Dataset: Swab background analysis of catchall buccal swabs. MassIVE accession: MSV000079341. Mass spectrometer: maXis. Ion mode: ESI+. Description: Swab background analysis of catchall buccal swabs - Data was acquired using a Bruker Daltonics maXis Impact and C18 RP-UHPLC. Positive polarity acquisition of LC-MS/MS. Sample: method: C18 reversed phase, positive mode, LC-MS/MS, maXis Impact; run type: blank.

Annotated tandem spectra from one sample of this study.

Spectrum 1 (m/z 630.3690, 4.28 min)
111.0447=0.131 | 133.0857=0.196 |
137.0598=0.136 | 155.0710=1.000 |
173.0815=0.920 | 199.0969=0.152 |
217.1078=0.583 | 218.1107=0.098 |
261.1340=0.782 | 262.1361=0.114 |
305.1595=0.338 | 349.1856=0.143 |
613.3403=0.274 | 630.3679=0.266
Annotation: Ion C28H56NO14+, likely [M+NH4]+ of C28H52O14; structure open. Confidence 0.90.
Annotated peaks: 111.0447 C6H7O2+ | 133.0857 C6H13O3+ | 137.0598 C8H9O2+ | 155.0710 C8H11O3+ | 173.0815 C8H13O4+ | 199.0969 C10H15O4+ | 217.1078 C10H17O5+ | 261.1340 C12H21O6+ | 305.1595 C14H25O7+ | 349.1856 C16H29O8+ | 613.3403 C28H53O14+ loss of NH3 | 630.3679 C28H56NO14+ precursor

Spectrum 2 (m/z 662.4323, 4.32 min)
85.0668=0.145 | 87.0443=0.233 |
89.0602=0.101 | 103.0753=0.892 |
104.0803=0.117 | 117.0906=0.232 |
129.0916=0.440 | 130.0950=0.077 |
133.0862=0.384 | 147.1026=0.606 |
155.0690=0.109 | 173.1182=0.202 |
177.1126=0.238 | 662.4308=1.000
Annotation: Ion C30H64NO14+, likely [M+NH4]+ of C30H60O14; structure open. Confidence 0.96.
Annotated peaks: 85.0668 C5H9O+ | 87.0443 C4H7O2+ | 89.0602 C4H9O2+ | 103.0753 C5H11O2+ | 117.0906 C6H13O2+ | 129.0916 C7H13O2+ | 133.0862 C6H13O3+ | 147.1026 C7H15O3+ | 155.0690 C8H11O3+ | 173.1182 C9H17O3+ | 177.1126 C8H17O4+ | 662.4308 C30H64NO14+ precursor
Candidates for C30H60O14 [M+NH4]+, with the chance of each: 18% C=CCOCCOCCOCCOCCOCCOCCOCCOCCOCCOCCOCCOCCOCCOC | 3% C=C(C)OCCOCCOCCOCCOCCOCCOCCOCCOCCOCCOCCOCCOCCOC (in silico) | 79% none of these

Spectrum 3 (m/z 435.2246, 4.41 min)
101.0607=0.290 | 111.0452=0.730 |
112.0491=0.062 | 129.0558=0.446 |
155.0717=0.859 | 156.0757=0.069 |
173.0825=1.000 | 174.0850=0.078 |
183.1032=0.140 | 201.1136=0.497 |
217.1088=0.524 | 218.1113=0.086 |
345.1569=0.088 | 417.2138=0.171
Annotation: Ion C20H35O10+, likely [M+H]+ of C20H34O10; structure open. Confidence 0.93.
Annotated peaks: 101.0607 C5H9O2+ | 111.0452 C6H7O2+ | 129.0558 C6H9O3+ | 155.0717 C8H11O3+ | 173.0825 C8H13O4+ | 183.1032 C10H15O3+ | 201.1136 C10H17O4+ | 217.1088 C10H17O5+ | 345.1569 C16H25O8+ loss of C4H10O2 | 417.2138 C20H33O9+ loss of H2O

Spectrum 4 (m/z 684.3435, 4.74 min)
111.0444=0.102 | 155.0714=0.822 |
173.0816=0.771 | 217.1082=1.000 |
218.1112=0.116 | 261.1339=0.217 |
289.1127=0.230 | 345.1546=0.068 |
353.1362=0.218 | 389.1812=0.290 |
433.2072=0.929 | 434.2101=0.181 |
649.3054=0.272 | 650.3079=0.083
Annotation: Ion C30H54NO16+, likely [M+NH4]+ of C30H50O16; structure open. Confidence 0.94.
Annotated peaks: 111.0444 C6H7O2+ | 155.0714 C8H11O3+ | 173.0816 C8H13O4+ | 217.1082 C10H17O5+ | 261.1339 C12H21O6+ | 289.1127 C9H21O10+ | 345.1546 C16H25O8+ | 389.1812 C18H29O9+ | 433.2072 C20H33O10+ | 649.3054 C30H49O15+ loss of H2O + NH3
Candidates for C30H50O16 [M+NH4]+, with the chance of each: 7% O=C(CCCCC(=O)OCCOCCOC(=O)CCCCC(=O)OCCOCCOC(=O)CCCCC(=O)OCCO)OCCO (in silico) | 6% O=C(O)CCCCC(=O)OCCOCCOC(=O)CCCCC(=O)OCCOCCOC(=O)CCCCC(=O)OCCOCCO (in silico) | 87% none of these

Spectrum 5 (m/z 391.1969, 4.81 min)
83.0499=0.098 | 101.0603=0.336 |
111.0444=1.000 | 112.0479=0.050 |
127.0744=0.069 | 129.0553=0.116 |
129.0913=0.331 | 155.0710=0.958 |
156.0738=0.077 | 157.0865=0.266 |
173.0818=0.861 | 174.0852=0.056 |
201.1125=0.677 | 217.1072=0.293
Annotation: Ion C18H31O9+, likely [M+H]+ of C18H30O9; structure open. Confidence 0.92.
Annotated peaks: 83.0499 C5H7O+ | 101.0603 C5H9O2+ | 111.0444 C6H7O2+ | 127.0744 C7H11O2+ | 129.0553 C6H9O3+ | 129.0913 C7H13O2+ | 155.0710 C8H11O3+ | 157.0865 C8H13O3+ | 173.0818 C8H13O4+ | 201.1125 C10H17O4+ loss of C8H14O5 | 217.1072 C10H17O5+ loss of C8H14O4

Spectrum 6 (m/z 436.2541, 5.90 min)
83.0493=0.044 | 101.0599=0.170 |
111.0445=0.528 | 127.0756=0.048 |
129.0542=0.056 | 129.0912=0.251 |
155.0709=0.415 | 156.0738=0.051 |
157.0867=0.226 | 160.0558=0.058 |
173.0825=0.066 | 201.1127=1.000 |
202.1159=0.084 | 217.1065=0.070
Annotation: Ion C20H38NO9+, likely [M+NH4]+ of C20H34O9; structure open. Confidence 0.99.
Annotated peaks: 83.0493 C5H7O+ | 101.0599 C5H9O2+ | 111.0445 C6H7O2+ | 127.0756 C7H11O2+ | 129.0542 C6H9O3+ | 129.0912 C7H13O2+ | 155.0709 C8H11O3+ | 157.0867 C8H13O3+ | 173.0825 C8H13O4+ | 201.1127 C10H17O4+ | 217.1065 C10H17O5+
Candidates for C20H34O9 [M+NH4]+, with the chance of each: 15% CCOC(=O)CCCCC(=O)OCCOCCOC(=O)CCCCC(=O)OCC (in silico) | 85% none of these

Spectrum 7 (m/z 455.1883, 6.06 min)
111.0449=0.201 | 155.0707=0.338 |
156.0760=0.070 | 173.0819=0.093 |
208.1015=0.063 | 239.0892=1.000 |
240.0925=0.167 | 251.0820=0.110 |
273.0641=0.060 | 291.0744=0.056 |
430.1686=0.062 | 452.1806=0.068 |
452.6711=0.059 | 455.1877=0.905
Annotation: The ion is C20H32NaO10+. Class: Carboxylic acids and derivatives. This ion alone may not settle the call. Confidence 0.91.
Annotated peaks: 111.0449 C6H7O2+ | 155.0707 C8H11O3+ | 173.0819 C8H13O4+ | 273.0641 C11H13O8+ loss of C9H19NaO2 | 291.0744 C11H15O9+ loss of C9H17NaO | 455.1877 C20H32NaO10+ precursor

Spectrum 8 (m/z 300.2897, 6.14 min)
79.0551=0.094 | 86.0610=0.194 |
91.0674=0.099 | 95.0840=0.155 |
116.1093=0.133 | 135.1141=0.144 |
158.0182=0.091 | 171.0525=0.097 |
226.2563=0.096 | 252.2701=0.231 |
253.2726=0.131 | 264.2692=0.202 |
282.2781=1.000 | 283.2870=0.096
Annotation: The ion is C18H38NO2+. Confidence 0.99.
Annotated peaks: 79.0551 C6H7+ | 86.0610 C4H8NO+ | 95.0840 C7H11+ | 252.2701 C17H34N+ loss of CH4O2 | 264.2692 C18H34N+ loss of 2 H2O | 282.2781 C18H36NO+ loss of H2O

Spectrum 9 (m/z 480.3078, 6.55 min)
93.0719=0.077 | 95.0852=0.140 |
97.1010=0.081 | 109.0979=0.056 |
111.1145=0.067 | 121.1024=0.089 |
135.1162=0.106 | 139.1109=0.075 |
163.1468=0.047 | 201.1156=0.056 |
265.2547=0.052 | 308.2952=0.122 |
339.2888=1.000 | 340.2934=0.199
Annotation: lysophosphatidylethanolamine; LPE 18:1; C23H46NO7P; [M+H]+. Double-bond position and branching are not determined.
Annotated peaks: 93.0719 C7H9+ | 95.0852 C7H11+ | 97.1010 C7H13+ | 121.1024 C9H13+ | 135.1162 C10H15+ | 139.1109 C9H15O+ | 163.1468 C12H19+ | 265.2547 C18H33O+ | 308.2952 C20H38NO+ loss of C3H9O6P | 339.2888 C21H39O3+ loss of C2H8NO4P

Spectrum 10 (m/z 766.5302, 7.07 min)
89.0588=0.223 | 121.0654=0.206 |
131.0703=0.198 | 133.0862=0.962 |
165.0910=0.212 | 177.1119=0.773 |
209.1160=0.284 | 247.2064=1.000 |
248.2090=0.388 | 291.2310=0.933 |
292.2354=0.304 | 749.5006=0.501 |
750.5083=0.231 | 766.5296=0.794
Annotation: The ion is C39H76NO13+. Confidence 0.97.
Annotated peaks: 89.0588 C4H9O2+ | 121.0654 C8H9O+ | 131.0703 C6H11O3+ | 133.0862 C6H13O3+ | 165.0910 C10H13O2+ | 177.1119 C8H17O4+ | 209.1160 C12H17O3+ | 247.2064 C17H27O+ | 291.2310 C19H31O2+ | 749.5006 C39H73O13+ loss of NH3 | 750.5083 C38H72NO13+ loss of CH4 | 766.5296 C39H76NO13+ precursor

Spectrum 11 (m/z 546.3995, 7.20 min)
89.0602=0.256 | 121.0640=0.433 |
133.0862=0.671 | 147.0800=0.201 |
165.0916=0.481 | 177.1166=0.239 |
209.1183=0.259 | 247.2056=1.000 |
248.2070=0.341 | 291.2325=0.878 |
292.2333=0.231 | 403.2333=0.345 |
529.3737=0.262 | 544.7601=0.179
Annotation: The ion is C29H56NO8+. Confidence 1.00.
Annotated peaks: 121.0640 C8H9O+ | 147.0800 C10H11O+ | 165.0916 C10H13O2+ | 209.1183 C12H17O3+ | 247.2056 C17H27O+ | 291.2325 C19H31O2+ | 403.2333 C20H35O8+ loss of C9H21N | 529.3737 C29H53O8+ loss of NH3

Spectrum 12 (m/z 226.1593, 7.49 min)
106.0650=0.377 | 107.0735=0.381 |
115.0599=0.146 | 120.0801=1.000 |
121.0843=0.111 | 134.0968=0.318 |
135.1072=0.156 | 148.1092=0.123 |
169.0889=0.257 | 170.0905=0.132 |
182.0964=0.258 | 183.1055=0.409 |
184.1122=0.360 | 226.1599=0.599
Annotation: The ion is C16H20N+. Confidence 1.00.
Annotated peaks: 106.0650 C7H8N+ loss of C9H12 | 120.0801 C8H10N+ loss of C8H10 | 134.0968 C9H12N+ loss of C7H8 | 182.0964 C13H12N+ loss of C3H8 | 184.1122 C13H14N+ loss of C3H6 | 226.1599 C16H20N+ precursor
